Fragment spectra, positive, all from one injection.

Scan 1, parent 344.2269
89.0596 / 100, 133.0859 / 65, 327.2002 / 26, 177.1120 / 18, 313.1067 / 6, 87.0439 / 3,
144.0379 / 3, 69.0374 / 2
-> Best structure, with high confidence: heptaethylene glycol, OCCOCCOCCOCCOCCOCCOCCO (C14H30O8, [M+NH4]+). Elutes at 3.5 min.
Fragment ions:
  327.2002 C14H31O8+ (loss of NH3)
  177.1120 C8H17O4+
  133.0859 C6H13O3+
  89.0596 C4H9O2+
Possible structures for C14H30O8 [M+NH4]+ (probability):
  0.96 heptaethylene glycol, OCCOCCOCCOCCOCCOCCOCCO
  0.04 other

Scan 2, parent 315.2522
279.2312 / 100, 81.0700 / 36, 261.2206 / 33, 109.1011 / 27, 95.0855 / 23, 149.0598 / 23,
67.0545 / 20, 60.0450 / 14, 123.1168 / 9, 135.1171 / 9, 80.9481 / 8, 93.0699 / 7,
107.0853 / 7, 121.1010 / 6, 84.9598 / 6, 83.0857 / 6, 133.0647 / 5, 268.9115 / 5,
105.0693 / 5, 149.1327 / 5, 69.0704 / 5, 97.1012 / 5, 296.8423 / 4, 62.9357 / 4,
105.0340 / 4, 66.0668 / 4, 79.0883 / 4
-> Ion formula C18H35O4+; adduct and structure open. Elutes at 3.7 min.
Fragment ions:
  279.2312 C18H31O2+ (loss of 2 H2O)
  261.2206 C18H29O+ (loss of 3 H2O)
  149.1327 C11H17+
  135.1171 C10H15+
  133.0647 C9H9O+
  123.1168 C9H15+
  121.1010 C9H13+
  109.1011 C8H13+
  107.0853 C8H11+
  105.0693 C8H9+
  97.1012 C7H13+
  95.0855 C7H11+
  93.0699 C7H9+
  83.0857 C6H11+
  81.0700 C6H9+
  69.0704 C5H9+
  67.0545 C5H7+

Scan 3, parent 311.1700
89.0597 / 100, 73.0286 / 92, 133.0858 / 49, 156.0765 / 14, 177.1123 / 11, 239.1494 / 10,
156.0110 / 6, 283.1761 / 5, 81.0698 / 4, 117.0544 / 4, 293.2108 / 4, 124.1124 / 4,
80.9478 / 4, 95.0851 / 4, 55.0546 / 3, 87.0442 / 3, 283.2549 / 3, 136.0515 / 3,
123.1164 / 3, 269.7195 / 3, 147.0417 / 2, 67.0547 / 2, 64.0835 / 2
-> Ion C13H27O8+, likely [M+H]+ of C13H26O8; structure open. Class: Carboxylic acids and derivatives. Elutes at 3.5 min.
Fragment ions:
  283.1761 C12H27O7+ (loss of CO)
  239.1494 C10H23O6+ (loss of C3H4O2)
  177.1123 C8H17O4+
  133.0858 C6H13O3+
  89.0597 C4H9O2+
  81.0698 C6H9+
  73.0286 C3H5O2+
Possible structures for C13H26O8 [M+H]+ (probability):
  0.57 O=COCCOCCOCCOCCOCCOCCO
  0.03 O=C(O)CCOCCOCCOCCOCCOCCO
  0.40 other

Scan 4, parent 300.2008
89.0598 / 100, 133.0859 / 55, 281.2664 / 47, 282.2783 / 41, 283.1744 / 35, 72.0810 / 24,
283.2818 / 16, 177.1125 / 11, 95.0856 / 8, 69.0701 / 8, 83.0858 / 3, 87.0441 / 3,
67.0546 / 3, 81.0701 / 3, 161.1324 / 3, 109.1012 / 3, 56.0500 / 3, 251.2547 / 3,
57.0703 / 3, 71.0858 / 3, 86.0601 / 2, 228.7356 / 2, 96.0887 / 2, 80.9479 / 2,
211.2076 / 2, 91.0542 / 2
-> Ion formula C12H30NO7+; adduct and structure open. Elutes at 3.8 min.
Fragment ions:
  283.1744 C12H27O7+ (loss of NH3)
  133.0859 C6H13O3+
  95.0856 C7H11+
  89.0598 C4H9O2+
  69.0701 C5H9+

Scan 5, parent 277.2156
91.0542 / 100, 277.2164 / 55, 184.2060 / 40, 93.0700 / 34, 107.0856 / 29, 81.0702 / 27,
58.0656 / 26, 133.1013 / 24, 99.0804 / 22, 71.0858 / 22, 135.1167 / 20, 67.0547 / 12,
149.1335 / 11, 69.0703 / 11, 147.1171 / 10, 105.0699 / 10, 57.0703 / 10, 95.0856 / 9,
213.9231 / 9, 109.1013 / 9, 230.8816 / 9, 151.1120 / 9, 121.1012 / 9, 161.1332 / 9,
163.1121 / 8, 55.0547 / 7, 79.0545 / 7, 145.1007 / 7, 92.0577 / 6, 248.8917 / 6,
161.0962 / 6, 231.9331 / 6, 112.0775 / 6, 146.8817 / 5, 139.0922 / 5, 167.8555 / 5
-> Ion formula C18H29O2+; adduct and structure open. Elutes at 3.8 min.
Fragment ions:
  277.2164 precursor
  163.1121 C11H15O+
  161.1332 C12H17+
  161.0962 C11H13O+
  151.1120 C10H15O+
  147.1171 C11H15+
  145.1007 C11H13+
  135.1167 C10H15+
  133.1013 C10H13+
  121.1012 C9H13+
  109.1013 C8H13+
  107.0856 C8H11+
  105.0699 C8H9+
  99.0804 C6H11O+
  95.0856 C7H11+
  93.0700 C7H9+
  91.0542 C7H7+
  81.0702 C6H9+
  79.0545 C6H7+
  71.0858 C5H11+
  69.0703 C5H9+
  67.0547 C5H7+
  57.0703 C4H9+
  55.0547 C4H7+

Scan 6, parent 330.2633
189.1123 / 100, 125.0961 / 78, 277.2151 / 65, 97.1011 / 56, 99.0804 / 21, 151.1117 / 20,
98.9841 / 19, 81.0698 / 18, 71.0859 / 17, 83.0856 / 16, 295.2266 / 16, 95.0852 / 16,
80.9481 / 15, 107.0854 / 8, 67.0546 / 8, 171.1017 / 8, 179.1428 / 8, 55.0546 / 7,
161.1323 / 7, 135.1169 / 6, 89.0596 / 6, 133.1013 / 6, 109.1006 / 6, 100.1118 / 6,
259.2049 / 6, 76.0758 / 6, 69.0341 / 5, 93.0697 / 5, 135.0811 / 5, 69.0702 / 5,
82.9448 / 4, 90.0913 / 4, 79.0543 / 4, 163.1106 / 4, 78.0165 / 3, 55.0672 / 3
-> Ion C18H36NO4+, likely [M+NH4]+ of C18H32O4; structure open. Elutes at 3.7 min.
Fragment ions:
  295.2266 C18H31O3+ (loss of H2O + NH3)
  277.2151 C18H29O2+ (loss of 2 H2O + NH3)
  259.2049 C18H27O+ (loss of H9NO3)
  189.1123 C9H17O4+
  179.1428 C12H19O+
  171.1017 C9H15O3+
  161.1323 C12H17+
  151.1117 C10H15O+
  135.1169 C10H15+
  135.0811 C9H11O+
  133.1013 C10H13+
  125.0961 C8H13O+
  109.1006 C8H13+
  107.0854 C8H11+
  99.0804 C6H11O+
  97.1011 C7H13+
  95.0852 C7H11+
  93.0697 C7H9+
  83.0856 C6H11+
  81.0698 C6H9+
  79.0543 C6H7+
  71.0859 C5H11+
  69.0702 C5H9+
  69.0341 C4H5O+
  67.0546 C5H7+
  55.0546 C4H7+

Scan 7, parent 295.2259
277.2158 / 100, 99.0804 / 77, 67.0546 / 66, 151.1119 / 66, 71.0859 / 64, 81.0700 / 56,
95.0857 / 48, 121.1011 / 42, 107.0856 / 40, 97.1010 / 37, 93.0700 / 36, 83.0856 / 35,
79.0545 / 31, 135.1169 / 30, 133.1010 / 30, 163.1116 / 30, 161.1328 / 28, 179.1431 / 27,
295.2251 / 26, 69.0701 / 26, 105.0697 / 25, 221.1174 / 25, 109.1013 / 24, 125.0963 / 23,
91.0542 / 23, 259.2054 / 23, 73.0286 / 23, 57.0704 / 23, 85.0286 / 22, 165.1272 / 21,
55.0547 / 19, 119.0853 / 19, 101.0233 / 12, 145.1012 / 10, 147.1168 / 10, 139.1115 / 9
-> Ion formula C18H31O3+; adduct and structure open. Elutes at 3.8 min.
Fragment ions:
  295.2251 precursor
  277.2158 C18H29O2+ (loss of H2O)
  259.2054 C18H27O+ (loss of 2 H2O)
  179.1431 C12H19O+
  165.1272 C11H17O+
  163.1116 C11H15O+
  161.1328 C12H17+
  151.1119 C10H15O+
  147.1168 C11H15+
  145.1012 C11H13+
  139.1115 C9H15O+
  135.1169 C10H15+
  133.1010 C10H13+
  125.0963 C8H13O+
  121.1011 C9H13+
  119.0853 C9H11+
  109.1013 C8H13+
  107.0856 C8H11+
  105.0697 C8H9+
  101.0233 C4H5O3+
  99.0804 C6H11O+
  97.1010 C7H13+
  95.0857 C7H11+
  93.0700 C7H9+
  91.0542 C7H7+
  85.0286 C4H5O2+
  83.0856 C6H11+
  81.0700 C6H9+
  79.0545 C6H7+
  73.0286 C3H5O2+
  71.0859 C5H11+
  69.0701 C5H9+
  67.0546 C5H7+
  57.0704 C4H9+
  55.0547 C4H7+

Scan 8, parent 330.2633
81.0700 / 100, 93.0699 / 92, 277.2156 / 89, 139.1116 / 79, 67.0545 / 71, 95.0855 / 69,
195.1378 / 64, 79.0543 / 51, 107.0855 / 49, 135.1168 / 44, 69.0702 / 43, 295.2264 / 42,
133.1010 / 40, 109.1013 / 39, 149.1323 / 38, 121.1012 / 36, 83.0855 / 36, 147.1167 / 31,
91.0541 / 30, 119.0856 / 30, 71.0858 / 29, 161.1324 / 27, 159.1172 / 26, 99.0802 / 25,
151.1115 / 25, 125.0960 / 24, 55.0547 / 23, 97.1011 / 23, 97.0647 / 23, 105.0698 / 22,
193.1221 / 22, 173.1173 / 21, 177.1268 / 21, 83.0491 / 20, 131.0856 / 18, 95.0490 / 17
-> Ion C18H36NO4+, likely [M+NH4]+ of C18H32O4; structure open. Elutes at 3.9 min.
Fragment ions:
  295.2264 C18H31O3+ (loss of H2O + NH3)
  277.2156 C18H29O2+ (loss of 2 H2O + NH3)
  177.1268 C12H17O+
  173.1173 C9H17O3+
  161.1324 C12H17+
  159.1172 C12H15+
  151.1115 C10H15O+
  149.1323 C11H17+
  147.1167 C11H15+
  139.1116 C9H15O+
  135.1168 C10H15+
  133.1010 C10H13+
  131.0856 C10H11+
  125.0960 C8H13O+
  121.1012 C9H13+
  119.0856 C9H11+
  109.1013 C8H13+
  107.0855 C8H11+
  105.0698 C8H9+
  99.0802 C6H11O+
  97.1011 C7H13+
  97.0647 C6H9O+
  95.0855 C7H11+
  95.0490 C6H7O+
  93.0699 C7H9+
  91.0541 C7H7+
  83.0855 C6H11+
  83.0491 C5H7O+
  81.0700 C6H9+
  79.0543 C6H7+
  71.0858 C5H11+
  69.0702 C5H9+
  67.0545 C5H7+
  55.0547 C4H7+

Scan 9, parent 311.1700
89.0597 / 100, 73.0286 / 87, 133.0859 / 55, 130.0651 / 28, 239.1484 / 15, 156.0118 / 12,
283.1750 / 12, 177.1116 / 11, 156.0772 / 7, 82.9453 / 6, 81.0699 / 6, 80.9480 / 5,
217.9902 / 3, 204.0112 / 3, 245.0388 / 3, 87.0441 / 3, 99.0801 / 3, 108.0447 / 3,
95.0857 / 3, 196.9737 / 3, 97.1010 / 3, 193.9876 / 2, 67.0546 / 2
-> Ion C13H27O8+, likely [M+H]+ of C13H26O8; structure open. Elutes at 3.9 min.
Fragment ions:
  283.1750 C12H27O7+ (loss of CO)
  239.1484 C10H23O6+ (loss of C3H4O2)
  177.1116 C8H17O4+
  133.0859 C6H13O3+
  89.0597 C4H9O2+
  81.0699 C6H9+
  73.0286 C3H5O2+
Possible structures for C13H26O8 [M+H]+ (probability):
  0.57 O=COCCOCCOCCOCCOCCOCCO
  0.03 O=C(O)CCOCCOCCOCCOCCOCCO
  0.40 other

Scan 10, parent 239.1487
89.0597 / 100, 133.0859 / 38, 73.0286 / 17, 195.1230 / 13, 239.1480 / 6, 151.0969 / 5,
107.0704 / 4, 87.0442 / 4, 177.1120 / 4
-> Ion formula C10H23O6+; adduct and structure open. Elutes at 3.8 min.
Fragment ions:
  239.1480 precursor
  195.1230 C8H19O5+ (loss of C2H4O)
  151.0969 C6H15O4+ (loss of C4H8O2)
  133.0859 C6H13O3+
  89.0597 C4H9O2+
  73.0286 C3H5O2+

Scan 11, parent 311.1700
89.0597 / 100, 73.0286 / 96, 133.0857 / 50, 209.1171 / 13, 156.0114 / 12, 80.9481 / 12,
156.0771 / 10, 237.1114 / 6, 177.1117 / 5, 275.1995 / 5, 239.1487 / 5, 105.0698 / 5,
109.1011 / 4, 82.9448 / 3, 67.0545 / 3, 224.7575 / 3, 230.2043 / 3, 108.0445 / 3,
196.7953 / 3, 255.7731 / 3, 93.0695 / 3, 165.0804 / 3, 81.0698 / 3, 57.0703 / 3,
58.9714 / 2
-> Ion C13H27O8+, likely [M+H]+ of C13H26O8; structure open. Elutes at 3.7 min.
Fragment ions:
  239.1487 C10H23O6+ (loss of C3H4O2)
  209.1171 C12H17O3+
  177.1117 C8H17O4+
  133.0857 C6H13O3+
  105.0698 C8H9+
  89.0597 C4H9O2+
  73.0286 C3H5O2+
Possible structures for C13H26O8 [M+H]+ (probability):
  0.56 O=COCCOCCOCCOCCOCCOCCO
  0.03 O=C(O)CCOCCOCCOCCOCCOCCO
  0.41 other

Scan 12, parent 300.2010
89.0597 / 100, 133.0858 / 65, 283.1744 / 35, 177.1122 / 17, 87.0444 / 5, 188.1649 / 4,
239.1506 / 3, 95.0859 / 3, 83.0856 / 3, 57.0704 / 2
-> Best structure, with high confidence: Hexaethylene glycol, OCCOCCOCCOCCOCCOCCO (C12H26O7, [M+NH4]+). Class: Organooxygen compounds. Elutes at 3.6 min.
Fragment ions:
  283.1744 C12H27O7+ (loss of NH3)
  133.0858 C6H13O3+
  89.0597 C4H9O2+
  87.0444 C4H7O2+
Possible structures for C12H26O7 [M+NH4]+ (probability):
  0.94 Hexaethylene glycol, OCCOCCOCCOCCOCCOCCO
  0.06 other

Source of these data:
Source given for the study: environmental samples
Instrument: Q Exactive
Preparation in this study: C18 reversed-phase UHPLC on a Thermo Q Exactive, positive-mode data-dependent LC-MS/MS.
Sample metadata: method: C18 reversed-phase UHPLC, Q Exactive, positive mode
Data set: EMP 500 Metabolomics
MassIVE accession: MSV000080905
